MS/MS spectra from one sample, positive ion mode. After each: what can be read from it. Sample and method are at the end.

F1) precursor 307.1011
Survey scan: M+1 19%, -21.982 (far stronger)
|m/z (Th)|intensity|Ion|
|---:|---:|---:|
|84.0805|86.1|C5H10N+|
|152.0323|69.5|C5H7NNaO3+ (C6H9N3O2 lost)|
|170.0415|100.0|C5H9NNaO4+ (C6H7N3O lost)|
|178.0583|91.6|C6H9N3NaO2+ (C5H7NO3 lost)|
Annotation: Ion C11H16N4NaO5+, likely [M+Na]+ of C11H16N4O5; structure open. Likely class: Carboxylic acids and derivatives. Eluted at 13.6 min. CE 50.
Candidates for C11H16N4O5 [M+Na]+, with the chance of each: gamma-Glu-His, NC(CCC(=O)NC(Cc1cnc[nH]1)C(=O)O)C(=O)O (0.10); Histidylglutamic acid, NC(Cc1c[nH]cn1)C(=O)NC(CCC(=O)O)C(=O)O (0.05); other (0.85)

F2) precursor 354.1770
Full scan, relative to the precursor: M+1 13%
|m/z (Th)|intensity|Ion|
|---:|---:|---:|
|84.0807|50.1|C5H10N+|
|107.0608|17.0|C6H7N2+|
|119.0605|26.6|C7H7N2+|
|121.0755|11.6|C7H9N2+|
|122.0708|13.0|C6H8N3+|
|134.0715|38.5|C7H8N3+|
|135.0557|16.9|C7H7N2O+|
|135.9051|9.4||
|136.0870|38.7|C7H10N3+|
|145.0405|11.1|C8H5N2O+|
|147.0556|42.8|C8H7N2O+|
|153.0662|11.1|C7H9N2O2+|
|162.0666|26.8|C8H8N3O+ (C7H16N2O4 lost)|
|164.0817|100.0|C8H10N3O+ (C7H14N2O4 lost)|
|173.0372|8.9||
|180.0765|23.2|C8H10N3O2+ (C7H14N2O3 lost)|
|308.1699|12.7||
|354.1759|8.8|C15H24N5O5+ precursor|
Annotation: Ion C15H24N5O5+, likely [M+H]+ of C15H23N5O5; structure open. Eluted at 13.6 min. CE 50.

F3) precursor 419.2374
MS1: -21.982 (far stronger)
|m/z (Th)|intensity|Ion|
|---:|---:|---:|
|70.0650|59.9|C4H8N+|
|178.0594|92.2||
|216.8642|27.1||
|278.2143|23.6||
|282.1791|100.0|C12H25N3NaO3+ (C6H7N3O lost)|
|419.2388|81.7|C18H32N6NaO4+ precursor|
Annotation: Ion C18H32N6NaO4+, likely [M+Na]+ of C18H32N6O4; structure open. Eluted at 14.5 min. CE 50.

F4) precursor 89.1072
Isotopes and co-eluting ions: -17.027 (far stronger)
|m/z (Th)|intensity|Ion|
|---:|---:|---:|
|44.0493|9.0|C2H6N+ (C2H7N lost)|
|58.9652|6.0||
|72.0807|100.0|C4H10N+ (NH3 lost)|
Annotation: Ion C4H13N2+, likely [M+H]+ of C4H12N2; structure open. Likely class: Organonitrogen compounds. Eluted at 14.7 min. CE 50.
Candidates for C4H12N2 [M+H]+, with the chance of each: Putrescine, NCCCCN (0.37); 1,1-Dimethylethylenediamine, CN(C)CCN (0.03); other (0.60)

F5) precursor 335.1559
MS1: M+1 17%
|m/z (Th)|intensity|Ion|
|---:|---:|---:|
|82.0653|79.7|C5H8N+|
|100.0759|67.1|C5H10NO+|
|127.0499|43.6|C5H7N2O2+|
|128.0703|100.0|C6H10NO2+|
|145.0970|40.2|C6H13N2O2+ (C6H10N2O5 lost)|
Annotation: Ion C12H23N4O7+, likely [M+H]+ of C12H22N4O7; structure open. Eluted at 15.3 min. CE 50.

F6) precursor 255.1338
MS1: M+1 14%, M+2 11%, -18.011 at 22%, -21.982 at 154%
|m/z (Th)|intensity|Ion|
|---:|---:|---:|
|70.0652|18.1|C4H8N+ (C8H11NO4 lost)|
|84.0807|100.0|C5H10N+ (C7H9NO4 lost)|
|110.0710|12.7||
|126.0553|40.0|C6H8NO2+ (C6H11NO2 lost)|
|213.2051|10.7||
Annotation: Ion formula C12H19N2O4+; adduct and structure open. Likely class: Carboxylic acids and derivatives. Eluted at 15.6 min. CE 50.
Candidates for C12H18N2O4 [M+H]+, with the chance of each: Pyridosine, Cc1cc(=O)c(O)cn1CCCCC(N)C(=O)O (0.28); other (0.72)

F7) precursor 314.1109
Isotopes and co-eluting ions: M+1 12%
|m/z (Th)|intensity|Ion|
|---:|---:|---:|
|65.0782|7.5||
|70.0651|11.4|C4H8N+|
|84.0807|100.0|C5H10N+|
|95.0603|24.3|C5H7N2+|
|129.1020|16.7|C6H13N2O+ (C5H8KNO4 lost)|
|216.1339|8.1|C9H18N3O3+ (C2H3KO2 lost)|
Annotation: Ion C11H21KN3O5+, likely [M+K]+ of C11H21N3O5; structure open. Likely class: Carboxylic acids and derivatives. This ion alone may not settle the call. Eluted at 16.1 min. CE 50.

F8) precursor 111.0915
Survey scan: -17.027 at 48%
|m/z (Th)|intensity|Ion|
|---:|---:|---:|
|70.0649|14.9|C4H8N+ (C2H3N lost)|
|83.0601|16.2|C4H7N2+ (C2H4 lost)|
|111.0918|100.0|C6H11N2+ precursor|
Annotation: Ion formula C6H11N2+; adduct and structure open. Eluted at 19.4 min. CE 50.

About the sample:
Source: Escherichia coli
Acquired on: Thermo Orbitrap Exploris 240
Material: culture supernatant
Dose: 4x MIC
Time: 2 h
Strain: clinical isolate
Dataset: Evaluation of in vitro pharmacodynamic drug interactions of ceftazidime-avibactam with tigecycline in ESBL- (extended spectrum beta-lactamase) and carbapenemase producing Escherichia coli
